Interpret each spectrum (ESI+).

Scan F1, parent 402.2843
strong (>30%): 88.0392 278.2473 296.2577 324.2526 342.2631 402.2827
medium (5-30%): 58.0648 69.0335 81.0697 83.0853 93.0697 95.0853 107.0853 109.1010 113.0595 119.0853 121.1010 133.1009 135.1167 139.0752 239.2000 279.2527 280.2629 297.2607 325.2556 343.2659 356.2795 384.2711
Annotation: Likely formula C21H39NO6 ([M+H]+, ion C21H40NO6+). Estimated probability 0.85. RT = 4.6 min.
Annotated peaks: 402.2827: C21H40NO6+ (precursor); 356.2795: C20H38NO4+ (loss of CH2O2); 342.2631: C19H36NO4+ (loss of C2H4O2); 324.2526: C19H34NO3+ (loss of C2H6O3); 296.2577: C18H34NO2+ (loss of C3H6O4); 280.2629: C18H34NO+ (loss of C3H6O5); 278.2473: C18H32NO+ (loss of C3H8O5); 239.2000: C15H27O2+ (loss of C6H13NO4); 139.0752: C8H11O2+; 135.1167: C10H15+; 133.1009: C10H13+; 121.1010: C9H13+; 119.0853: C9H11+; 113.0595: C6H9O2+; 109.1010: C8H13+; 107.0853: C8H11+; 95.0853: C7H11+; 93.0697: C7H9+; 88.0392: C3H6NO2+; 83.0853: C6H11+; 81.0697: C6H9+; 69.0335: C4H5O+; 58.0648: C3H8N+

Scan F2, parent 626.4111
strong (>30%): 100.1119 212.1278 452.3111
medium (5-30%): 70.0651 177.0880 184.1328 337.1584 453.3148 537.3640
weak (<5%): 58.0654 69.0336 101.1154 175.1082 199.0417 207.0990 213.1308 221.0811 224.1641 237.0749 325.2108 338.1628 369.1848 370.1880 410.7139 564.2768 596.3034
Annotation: Likely formula C31H55N5O8 ([M+H]+, ion C31H56N5O8+). Estimated probability 0.92. RT = 4.6 min.
Annotated peaks: 537.3640: C28H49N4O6+ (loss of C3H7NO2); 452.3111: C24H42N3O5+ (loss of C7H14N2O3); 337.1584: C25H21O+; 325.2108: C17H29N2O4+; 212.1278: C11H18NO3+; 184.1328: C10H18NO2+; 100.1119: C6H14N+; 70.0651: C4H8N+

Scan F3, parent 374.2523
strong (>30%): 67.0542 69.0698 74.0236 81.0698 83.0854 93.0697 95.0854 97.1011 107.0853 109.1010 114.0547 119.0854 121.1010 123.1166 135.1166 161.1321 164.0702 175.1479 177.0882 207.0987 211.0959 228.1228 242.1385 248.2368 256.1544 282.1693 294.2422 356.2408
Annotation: Likely formula C19H35NO6 ([M+H]+, ion C19H36NO6+). Estimated probability 0.94. RT = 4.6 min.
Annotated peaks: 294.2422: C18H32NO2+ (loss of CH4O4); 256.1544: C13H22NO4+ (loss of C6H14O2); 248.2368: C17H30N+ (loss of C2H6O6); 242.1385: C12H20NO4+ (loss of C7H16O2); 228.1228: C11H18NO4+ (loss of C8H18O2); 175.1479: C13H19+ (loss of C6H17NO6); 164.0702: C9H10NO2+; 161.1321: C12H17+; 135.1166: C10H15+; 123.1166: C9H15+; 121.1010: C9H13+; 119.0854: C9H11+; 114.0547: C5H8NO2+; 109.1010: C8H13+; 107.0853: C8H11+; 97.1011: C7H13+; 95.0854: C7H11+; 93.0697: C7H9+; 83.0854: C6H11+; 81.0698: C6H9+; 74.0236: C2H4NO2+; 69.0698: C5H9+; 67.0542: C5H7+

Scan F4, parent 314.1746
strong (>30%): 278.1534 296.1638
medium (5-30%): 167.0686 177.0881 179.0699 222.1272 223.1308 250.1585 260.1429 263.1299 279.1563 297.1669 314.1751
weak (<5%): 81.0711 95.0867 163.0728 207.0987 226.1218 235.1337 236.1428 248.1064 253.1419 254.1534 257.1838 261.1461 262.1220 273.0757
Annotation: Composition C19H24NO3+; not identified further. Estimated probability 0.99. RT = 4.6 min.
Annotated peaks: 314.1751: C19H24NO3+ (precursor); 296.1638: C19H22NO2+ (loss of H2O); 278.1534: C19H20NO+ (loss of 2 H2O); 260.1429: C19H18N+ (loss of 3 H2O); 254.1534: C17H20NO+ (loss of C2H4O2); 250.1585: C18H20N+ (loss of CH2O2 + H2O); 236.1428: C17H18N+ (loss of C2H6O3); 226.1218: C15H16NO+ (loss of C4H8O2); 222.1272: C16H16N+ (loss of C3H8O3); 179.0699: C10H11O3+ (loss of C9H13N)

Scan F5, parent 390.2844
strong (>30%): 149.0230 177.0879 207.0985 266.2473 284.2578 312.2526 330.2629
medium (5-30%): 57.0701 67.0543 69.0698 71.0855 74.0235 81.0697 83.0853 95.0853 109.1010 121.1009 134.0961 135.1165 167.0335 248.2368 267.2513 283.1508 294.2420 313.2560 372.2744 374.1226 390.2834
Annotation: Likely formula C20H39NO6 ([M+H]+, ion C20H40NO6+). Estimated probability 0.96. RT = 4.6 min.
Annotated peaks: 390.2834: C20H40NO6+ (precursor); 372.2744: C20H38NO5+ (loss of H2O); 330.2629: C18H36NO4+ (loss of C2H4O2); 312.2526: C18H34NO3+ (loss of C2H6O3); 294.2420: C18H32NO2+ (loss of C2H8O4); 284.2578: C17H34NO2+ (loss of C3H6O4); 266.2473: C17H32NO+ (loss of C3H8O5); 248.2368: C17H30N+ (loss of C3H10O6); 167.0335: C8H7O4+; 149.0230: C8H5O3+; 135.1165: C10H15+; 134.0961: C9H12N+; 121.1009: C9H13+; 109.1010: C8H13+; 95.0853: C7H11+; 83.0853: C6H11+; 81.0697: C6H9+; 74.0235: C2H4NO2+; 71.0855: C5H11+; 69.0698: C5H9+; 67.0543: C5H7+; 57.0701: C4H9+

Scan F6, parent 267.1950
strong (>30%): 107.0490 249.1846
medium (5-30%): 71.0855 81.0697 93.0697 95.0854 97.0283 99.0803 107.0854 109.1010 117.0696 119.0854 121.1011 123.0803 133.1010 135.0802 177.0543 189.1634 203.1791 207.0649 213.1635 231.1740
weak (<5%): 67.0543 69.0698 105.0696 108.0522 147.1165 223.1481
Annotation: Composition C16H27O3+; not identified further. Estimated probability 0.98. RT = 4.7 min.
Annotated peaks: 249.1846: C16H25O2+ (loss of H2O); 231.1740: C16H23O+ (loss of 2 H2O); 213.1635: C16H21+ (loss of 3 H2O); 203.1791: C15H23+ (loss of CH2O2 + H2O); 189.1634: C14H21+ (loss of C2H6O3); 147.1165: C11H15+ (loss of C5H12O3); 135.0802: C9H11O+ (loss of C7H16O2); 133.1010: C10H13+ (loss of C6H14O3); 123.0803: C8H11O+ (loss of C8H16O2); 121.1011: C9H13+ (loss of C7H14O3); 119.0854: C9H11+ (loss of C7H16O3); 117.0696: C9H9+ (loss of C7H18O3); 109.1010: C8H13+ (loss of C8H14O3); 107.0854: C8H11+ (loss of C8H16O3); 107.0490: C7H7O+ (loss of C9H20O2); 105.0696: C8H9+ (loss of C8H18O3); 99.0803: C6H11O+ (loss of C10H16O2); 97.0283: C5H5O2+ (loss of C11H22O); 95.0854: C7H11+ (loss of C9H16O3); 93.0697: C7H9+ (loss of C9H18O3); 81.0697: C6H9+ (loss of C10H18O3); 71.0855: C5H11+ (loss of C11H16O3); 69.0698: C5H9+ (loss of C11H18O3); 67.0543: C5H7+

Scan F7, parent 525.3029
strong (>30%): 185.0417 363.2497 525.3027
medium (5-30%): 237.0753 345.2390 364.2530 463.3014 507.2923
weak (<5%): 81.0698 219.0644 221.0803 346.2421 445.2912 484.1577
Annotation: Likely formula C26H46O9 ([M+Na]+, ion C26H46NaO9+). Class: Prenol lipids. Estimated probability 0.96. RT = 4.7 min.
Annotated peaks: 525.3027: C26H46NaO9+ (precursor); 507.2923: C26H44NaO8+ (loss of H2O); 463.3014: C25H44NaO6+ (loss of CH2O3); 445.2912: C25H42NaO5+ (loss of CH4O4); 363.2497: C20H36NaO4+ (loss of C6H10O5); 345.2390: C20H34NaO3+ (loss of C6H12O6); 237.0753: C12H13O5+; 185.0417: C6H10NaO5+

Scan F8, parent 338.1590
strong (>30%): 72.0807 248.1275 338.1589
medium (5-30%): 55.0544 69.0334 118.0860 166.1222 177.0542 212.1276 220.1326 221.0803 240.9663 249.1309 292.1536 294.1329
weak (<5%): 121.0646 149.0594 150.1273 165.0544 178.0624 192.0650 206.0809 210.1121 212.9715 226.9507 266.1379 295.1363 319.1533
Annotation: Composition C17H24NO6+; not identified further. Estimated probability 0.94. RT = 4.7 min.
Annotated peaks: 338.1589: C17H24NO6+ (precursor); 294.1329: C15H20NO5+ (loss of C2H4O); 292.1536: C16H22NO4+ (loss of CH2O2); 266.1379: C14H20NO4+ (loss of C3H4O2); 248.1275: C14H18NO3+ (loss of C3H6O3); 221.0803: C12H13O4+ (loss of C5H11NO2); 220.1326: C13H18NO2+ (loss of C4H6O4); 212.1276: C11H18NO3+ (loss of C6H6O3); 210.1121: C11H16NO3+ (loss of C6H8O3); 192.0650: C10H10NO3+ (loss of C7H14O3); 177.0542: C10H9O3+ (loss of C7H15NO3); 166.1222: C10H16NO+ (loss of C7H8O5); 149.0594: C9H9O2+ (loss of C8H15NO4); 121.0646: C8H9O+; 118.0860: C5H12NO2+; 72.0807: C4H10N+; 69.0334: C4H5O+; 55.0544: C4H7+

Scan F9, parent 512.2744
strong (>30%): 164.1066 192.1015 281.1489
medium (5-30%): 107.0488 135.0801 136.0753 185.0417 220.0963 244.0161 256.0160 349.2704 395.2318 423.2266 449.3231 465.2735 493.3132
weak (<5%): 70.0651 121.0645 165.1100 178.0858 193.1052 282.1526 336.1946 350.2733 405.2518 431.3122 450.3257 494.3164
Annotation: Likely formula C28H37N3O6 ([M+H]+, ion C28H38N3O6+). Estimated probability 0.97. RT = 4.7 min.
Annotated peaks: 423.2266: C25H31N2O4+ (loss of C3H7NO2); 405.2518: C26H33N2O2+ (loss of C2H5NO4); 395.2318: C24H31N2O3+ (loss of C4H7NO3); 336.1946: C22H26NO2+ (loss of C6H12N2O4); 281.1489: C14H21N2O4+; 220.0963: C12H14NO3+; 192.1015: C11H14NO2+; 164.1066: C10H14NO+; 136.0753: C8H10NO+; 135.0801: C9H11O+; 107.0488: C7H7O+; 70.0651: C4H8N+

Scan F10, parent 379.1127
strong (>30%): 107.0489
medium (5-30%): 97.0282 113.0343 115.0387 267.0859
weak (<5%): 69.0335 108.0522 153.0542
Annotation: Likely formula C17H18N2O8 ([M+H]+, ion C17H19N2O8+). Estimated probability 0.98. RT = 4.7 min.
Annotated peaks: 267.0859: C13H15O6+ (loss of C4H4N2O2); 153.0542: C8H9O3+; 113.0343: C4H5N2O2+; 107.0489: C7H7O+; 97.0282: C5H5O2+

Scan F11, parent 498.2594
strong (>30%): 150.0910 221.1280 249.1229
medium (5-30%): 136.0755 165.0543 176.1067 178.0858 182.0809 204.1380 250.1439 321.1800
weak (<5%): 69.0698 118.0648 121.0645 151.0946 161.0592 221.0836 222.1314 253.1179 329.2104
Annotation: Likely formula C27H35N3O6 ([M+H]+, ion C27H36N3O6+). Estimated probability 0.99. RT = 4.8 min.
Structure candidates for C27H35N3O6 [M+H]+, most likely first: 0.11 COc1ccc(CC(N)C(=O)NC(C)C(=O)NC(Cc2ccc(OCC=C(C)C)cc2)C(=O)O)cc1 (in silico); 0.89 none of these
Annotated peaks: 321.1800: C17H25N2O4+ (loss of C10H11NO2); 253.1179: C12H17N2O4+; 250.1439: C14H20NO3+; 249.1229: C13H17N2O3+; 221.1280: C12H17N2O2+; 204.1380: C13H18NO+; 182.0809: C9H12NO3+; 178.0858: C10H12NO2+; 176.1067: C11H14NO+; 165.0543: C9H9O3+; 161.0592: C10H9O2+; 150.0910: C9H12NO+; 136.0755: C8H10NO+; 121.0645: C8H9O+

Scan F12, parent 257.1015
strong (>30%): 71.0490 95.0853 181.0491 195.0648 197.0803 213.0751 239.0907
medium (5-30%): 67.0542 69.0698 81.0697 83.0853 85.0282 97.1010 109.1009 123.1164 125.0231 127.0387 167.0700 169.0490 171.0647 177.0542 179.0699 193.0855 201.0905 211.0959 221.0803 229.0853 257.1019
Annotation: Likely formula C12H16O6 ([M+H]+, ion C12H17O6+). Estimated probability 0.93. RT = 4.8 min.
Structure candidates for C12H16O6 [M+H]+, most likely first: 0.38 CC(O)Cc1cc2c(c(=O)o1)C(O)C(O)C(C)O2; 0.04 3-butanoyl-6-(1,2-dihydroxypropyl)-4-hydroxypyran-2-one, CCCC(=O)c1c(O)cc(C(O)C(C)O)oc1=O; 0.58 none of these
Annotated peaks: 257.1019: C12H17O6+ (precursor); 239.0907: C12H15O5+ (loss of H2O); 221.0803: C12H13O4+ (loss of 2 H2O); 213.0751: C10H13O5+ (loss of C2H4O); 211.0959: C11H15O4+ (loss of CH2O2); 197.0803: C10H13O4+ (loss of C2H4O2); 195.0648: C10H11O4+ (loss of C2H6O2); 193.0855: C11H13O3+ (loss of CH2O2 + H2O); 181.0491: C9H9O4+ (loss of C3H8O2); 179.0699: C10H11O3+ (loss of C2H6O3); 177.0542: C10H9O3+ (loss of C2H8O3); 171.0647: C8H11O4+ (loss of C4H6O2); 169.0490: C8H9O4+ (loss of C4H8O2); 167.0700: C9H11O3+ (loss of C3H6O3); 127.0387: C6H7O3+ (loss of C6H10O3); 125.0231: C6H5O3+ (loss of C6H12O3); 123.1164: C9H15+ (loss of C3H2O6); 109.1009: C8H13+ (loss of C4H4O6); 97.1010: C7H13+ (loss of C5H4O6); 95.0853: C7H11+ (loss of C5H6O6); 85.0282: C4H5O2+ (loss of C8H12O4); 83.0853: C6H11+ (loss of C6H6O6); 81.0697: C6H9+ (loss of C6H8O6); 71.0490: C4H7O+ (loss of C8H10O5); 69.0698: C5H9+ (loss of C7H8O6); 67.0542: C5H7+ (loss of C7H10O6)

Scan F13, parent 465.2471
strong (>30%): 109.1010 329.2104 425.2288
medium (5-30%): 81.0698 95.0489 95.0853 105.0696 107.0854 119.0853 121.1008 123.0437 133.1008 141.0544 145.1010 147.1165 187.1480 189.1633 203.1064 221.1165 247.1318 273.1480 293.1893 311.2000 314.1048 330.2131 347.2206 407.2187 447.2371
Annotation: Composition C25H37O8+; not identified further. Estimated probability 0.98. RT = 4.8 min.
Annotated peaks: 447.2371: C25H35O7+ (loss of H2O); 347.2206: C21H31O4+ (loss of C4H6O4); 329.2104: C21H29O3+ (loss of C4H8O5); 311.2000: C21H27O2+ (loss of C4H10O6); 273.1480: C17H21O3+ (loss of C8H16O5); 247.1318: C15H19O3+; 221.1165: C13H17O3+; 203.1064: C13H15O2+; 189.1633: C14H21+; 187.1480: C14H19+; 147.1165: C11H15+; 145.1010: C11H13+; 141.0544: C7H9O3+; 133.1008: C10H13+; 123.0437: C7H7O2+; 121.1008: C9H13+; 119.0853: C9H11+; 109.1010: C8H13+; 107.0854: C8H11+; 105.0696: C8H9+; 95.0853: C7H11+; 95.0489: C6H7O+; 81.0698: C6H9+

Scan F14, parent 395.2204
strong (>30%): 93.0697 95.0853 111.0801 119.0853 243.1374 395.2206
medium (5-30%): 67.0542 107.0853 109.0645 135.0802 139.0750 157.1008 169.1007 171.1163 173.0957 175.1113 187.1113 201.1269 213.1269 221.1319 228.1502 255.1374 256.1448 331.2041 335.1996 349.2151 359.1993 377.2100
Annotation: Composition C25H31O4+; not identified further. Estimated probability 1.00. RT = 4.8 min.
Annotated peaks: 395.2206: C25H31O4+ (precursor); 377.2100: C25H29O3+ (loss of H2O); 359.1993: C25H27O2+ (loss of 2 H2O); 349.2151: C24H29O2+ (loss of CH2O2); 335.1996: C23H27O2+ (loss of C2H4O2); 331.2041: C24H27O+ (loss of CH2O2 + H2O); 256.1448: C17H20O2+•; 255.1374: C17H19O2+ (loss of C8H12O2); 243.1374: C16H19O2+ (loss of C9H12O2); 228.1502: C16H20O+•; 221.1319: C17H17+ (loss of C8H14O4); 213.1269: C15H17O+ (loss of C10H14O3); 201.1269: C14H17O+ (loss of C11H14O3); 187.1113: C13H15O+; 175.1113: C12H15O+; 173.0957: C12H13O+; 171.1163: C13H15+; 169.1007: C13H13+; 157.1008: C12H13+; 139.0750: C8H11O2+; 135.0802: C9H11O+; 119.0853: C9H11+; 111.0801: C7H11O+; 109.0645: C7H9O+; 107.0853: C8H11+; 95.0853: C7H11+; 93.0697: C7H9+; 67.0542: C5H7+

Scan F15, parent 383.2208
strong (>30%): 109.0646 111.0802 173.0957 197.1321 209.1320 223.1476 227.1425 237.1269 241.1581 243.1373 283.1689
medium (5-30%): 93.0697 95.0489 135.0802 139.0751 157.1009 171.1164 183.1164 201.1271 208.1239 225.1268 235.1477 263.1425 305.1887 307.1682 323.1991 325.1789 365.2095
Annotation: Composition C24H31O4+; not identified further. Estimated probability 1.00. RT = 4.9 min.
Annotated peaks: 365.2095: C24H29O3+ (loss of H2O); 325.1789: C21H25O3+ (loss of C3H6O); 323.1991: C22H27O2+ (loss of C2H4O2); 307.1682: C21H23O2+ (loss of C3H8O2); 305.1887: C22H25O+ (loss of C2H6O3); 283.1689: C19H23O2+ (loss of C5H8O2); 263.1425: C19H19O+ (loss of C5H12O3); 243.1373: C16H19O2+ (loss of C8H12O2); 241.1581: C17H21O+ (loss of C7H10O3); 237.1269: C17H17O+ (loss of C7H14O3); 235.1477: C18H19+ (loss of C6H12O4); 227.1425: C16H19O+ (loss of C8H12O3); 225.1268: C16H17O+ (loss of C8H14O3); 223.1476: C17H19+ (loss of C7H12O4); 209.1320: C16H17+ (loss of C8H14O4); 208.1239: C16H16+•; 201.1271: C14H17O+ (loss of C10H14O3); 197.1321: C15H17+ (loss of C9H14O4); 183.1164: C14H15+; 173.0957: C12H13O+; 171.1164: C13H15+; 157.1009: C12H13+; 139.0751: C8H11O2+; 135.0802: C9H11O+; 111.0802: C7H11O+; 109.0646: C7H9O+; 95.0489: C6H7O+; 93.0697: C7H9+

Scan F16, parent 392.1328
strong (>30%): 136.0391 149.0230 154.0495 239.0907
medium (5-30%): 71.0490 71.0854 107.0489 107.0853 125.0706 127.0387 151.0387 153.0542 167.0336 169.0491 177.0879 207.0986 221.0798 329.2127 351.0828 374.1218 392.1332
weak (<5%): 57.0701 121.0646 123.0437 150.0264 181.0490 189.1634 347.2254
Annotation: Likely formula C19H21NO8 ([M+H]+, ion C19H22NO8+). Estimated probability 0.92. RT = 4.9 min.
Annotated peaks: 392.1332: C19H22NO8+ (precursor); 374.1218: C19H20NO7+ (loss of H2O); 239.0907: C12H15O5+ (loss of C7H7NO3); 221.0798: C12H13O4+ (loss of C7H9NO4); 181.0490: C9H9O4+; 169.0491: C8H9O4+; 167.0336: C8H7O4+; 154.0495: C7H8NO3+; 153.0542: C8H9O3+; 151.0387: C8H7O3+; 149.0230: C8H5O3+; 136.0391: C7H6NO2+; 127.0387: C6H7O3+; 123.0437: C7H7O2+; 121.0646: C8H9O+; 107.0853: C8H11+; 107.0489: C7H7O+; 71.0854: C5H11+; 71.0490: C4H7O+; 57.0701: C4H9+

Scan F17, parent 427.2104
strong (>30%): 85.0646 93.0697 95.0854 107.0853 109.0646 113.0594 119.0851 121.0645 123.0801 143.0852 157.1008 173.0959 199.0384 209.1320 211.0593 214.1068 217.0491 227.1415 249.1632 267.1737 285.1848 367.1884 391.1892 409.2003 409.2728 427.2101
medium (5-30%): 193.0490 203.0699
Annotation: Composition C25H31O6+; not identified further. Estimated probability 0.96. RT = 4.9 min.
Annotated peaks: 427.2101: C25H31O6+ (precursor); 409.2003: C25H29O5+ (loss of H2O); 391.1892: C25H27O4+ (loss of 2 H2O); 367.1884: C23H27O4+ (loss of C2H4O2); 285.1848: C19H25O2+ (loss of C6H6O4); 267.1737: C19H23O+ (loss of C6H8O5); 249.1632: C19H21+ (loss of C6H10O6); 217.0491: C12H9O4+; 211.0593: C10H11O5+; 209.1320: C16H17+; 203.0699: C12H11O3+; 199.0384: C12H7O3+; 193.0490: C10H9O4+; 173.0959: C12H13O+; 157.1008: C12H13+; 143.0852: C11H11+; 123.0801: C8H11O+; 121.0645: C8H9O+; 119.0851: C9H11+; 113.0594: C6H9O2+; 109.0646: C7H9O+; 107.0853: C8H11+; 95.0854: C7H11+; 93.0697: C7H9+; 85.0646: C5H9O+

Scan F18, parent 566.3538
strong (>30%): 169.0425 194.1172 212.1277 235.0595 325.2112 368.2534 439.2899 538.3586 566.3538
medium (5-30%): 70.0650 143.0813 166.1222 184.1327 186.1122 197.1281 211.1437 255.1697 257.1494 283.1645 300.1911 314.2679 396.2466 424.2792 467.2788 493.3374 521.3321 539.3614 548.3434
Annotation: Likely formula C28H47N5O7 ([M+H]+, ion C28H48N5O7+). Estimated probability 0.98. RT = 4.9 min.
Structure candidates for C28H47N5O7 [M+H]+, most likely first: 0.43 CCC(C)C1NC(=O)C2CCCN2C(=O)C(CC(C)C)OC(=O)CCNC(=O)C(C)NC(=O)C(C(C)C)NC1=O; 0.05 CCC(C)C1NC(=O)C2CCCN2C(=O)C(C(C)CC)OC(=O)CCNC(=O)C(C)NC(=O)C(C(C)C)NC1=O; 0.52 none of these
Annotated peaks: 566.3538: C28H48N5O7+ (precursor); 548.3434: C28H46N5O6+ (loss of H2O); 538.3586: C27H48N5O6+ (loss of CO); 521.3321: C27H45N4O6+ (loss of CH3NO); 493.3374: C26H45N4O5+ (loss of C2H3NO2); 439.2899: C22H39N4O5+ (loss of C6H9NO2); 424.2792: C22H38N3O5+ (loss of C6H10N2O2); 368.2534: C19H34N3O4+ (loss of C9H14N2O3); 325.2112: C17H29N2O4+; 314.2679: C18H36NO3+; 300.1911: C14H26N3O4+; 283.1645: C14H23N2O4+; 257.1494: C12H21N2O4+; 255.1697: C13H23N2O3+; 235.0595: C12H11O5+; 212.1277: C11H18NO3+; 211.1437: C11H19N2O2+; 197.1281: C10H17N2O2+; 194.1172: C11H16NO2+; 186.1122: C9H16NO3+; 184.1327: C10H18NO2+; 166.1222: C10H16NO+; 143.0813: C6H11N2O2+; 70.0650: C4H8N+

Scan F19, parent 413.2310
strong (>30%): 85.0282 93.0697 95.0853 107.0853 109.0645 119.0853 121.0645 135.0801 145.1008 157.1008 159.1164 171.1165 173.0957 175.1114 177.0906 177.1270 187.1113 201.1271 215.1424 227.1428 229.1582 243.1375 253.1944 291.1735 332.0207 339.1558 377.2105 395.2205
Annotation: Composition C25H33O5+; not identified further. Estimated probability 1.00. RT = 4.9 min.
Annotated peaks: 395.2205: C25H31O4+ (loss of H2O); 377.2105: C25H29O3+ (loss of 2 H2O); 291.1735: C21H23O+ (loss of C4H10O4); 253.1944: C19H25+ (loss of C6H8O5); 243.1375: C16H19O2+ (loss of C9H14O3); 229.1582: C16H21O+ (loss of C9H12O4); 227.1428: C16H19O+ (loss of C9H14O4); 215.1424: C15H19O+ (loss of C10H14O4); 201.1271: C14H17O+; 187.1113: C13H15O+; 177.1270: C12H17O+; 177.0906: C11H13O2+; 175.1114: C12H15O+; 173.0957: C12H13O+; 171.1165: C13H15+; 159.1164: C12H15+; 157.1008: C12H13+; 145.1008: C11H13+; 135.0801: C9H11O+; 121.0645: C8H9O+; 119.0853: C9H11+; 109.0645: C7H9O+; 107.0853: C8H11+; 95.0853: C7H11+; 93.0697: C7H9+; 85.0282: C4H5O2+

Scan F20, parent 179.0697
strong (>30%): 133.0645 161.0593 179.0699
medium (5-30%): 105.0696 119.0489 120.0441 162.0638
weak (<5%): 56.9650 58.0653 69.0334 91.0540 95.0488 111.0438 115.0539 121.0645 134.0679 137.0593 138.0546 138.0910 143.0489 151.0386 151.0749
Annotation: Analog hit: 5-Methylmellein | Cc1ccc(O)c2c1CC(C)OC2=O | [M+H]+ | delta -14.0157 | -CH2. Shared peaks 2, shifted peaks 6. Ion C10H11O3+, neutral C10H10O3. Treat the relationship as a lead only. RT = 4.9 min.
Annotated peaks: 179.0699: C10H11O3+ (precursor); 161.0593: C10H9O2+ (loss of H2O); 151.0749: C9H11O2+ (loss of CO); 133.0645: C9H9O+ (loss of CH2O2); 115.0539: C9H7+ (loss of CH2O2 + H2O); 105.0696: C8H9+ (loss of C2H2O3); 91.0540: C7H7+ (loss of C3H4O3)

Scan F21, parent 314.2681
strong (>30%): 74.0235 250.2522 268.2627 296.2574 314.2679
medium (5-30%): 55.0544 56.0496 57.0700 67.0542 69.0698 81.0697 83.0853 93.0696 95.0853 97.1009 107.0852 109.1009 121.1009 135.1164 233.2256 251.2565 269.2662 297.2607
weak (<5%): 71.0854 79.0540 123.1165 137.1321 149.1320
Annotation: Composition C18H36NO3+; not identified further. Estimated probability 1.00. RT = 4.9 min.
Annotated peaks: 314.2679: C18H36NO3+ (precursor); 296.2574: C18H34NO2+ (loss of H2O); 268.2627: C17H34NO+ (loss of CH2O2); 250.2522: C17H32N+ (loss of CH2O2 + H2O); 233.2256: C17H29+ (loss of CH7NO3); 149.1320: C11H17+ (loss of C7H19NO3); 135.1164: C10H15+ (loss of C8H21NO3); 121.1009: C9H13+ (loss of C9H23NO3); 109.1009: C8H13+; 107.0852: C8H11+; 97.1009: C7H13+; 95.0853: C7H11+; 93.0696: C7H9+; 83.0853: C6H11+; 81.0697: C6H9+; 79.0540: C6H7+; 74.0235: C2H4NO2+; 69.0698: C5H9+; 67.0542: C5H7+; 57.0700: C4H9+; 56.0496: C3H6N+; 55.0544: C4H7+

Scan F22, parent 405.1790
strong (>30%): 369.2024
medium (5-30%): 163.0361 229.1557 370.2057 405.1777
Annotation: Likely formula C21H31ClO4 ([M+Na]+, ion C21H31ClNaO4+). Class: Prenol lipids. Estimated probability 0.96. RT = 4.9 min.
Annotated peaks: 405.1777: C21H31ClNaO4+ (precursor); 369.2024: C21H30NaO4+ (loss of HCl); 229.1557: C14H22NaO+ (loss of C7H9ClO3); 163.0361: C7H8NaO3+

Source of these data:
Organism or sample type: Alternaria
MS platform: Q Exactive
Preparation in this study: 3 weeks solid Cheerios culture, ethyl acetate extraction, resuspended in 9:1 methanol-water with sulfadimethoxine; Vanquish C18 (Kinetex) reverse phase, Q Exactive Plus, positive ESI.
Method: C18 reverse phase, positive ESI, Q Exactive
Time: 3 weeks
Extract: ethyl acetate
Material: fungal culture extract
Study: Chemical and Genetic Fungal Diversity
Tags: LCMS, ALTERNARIA
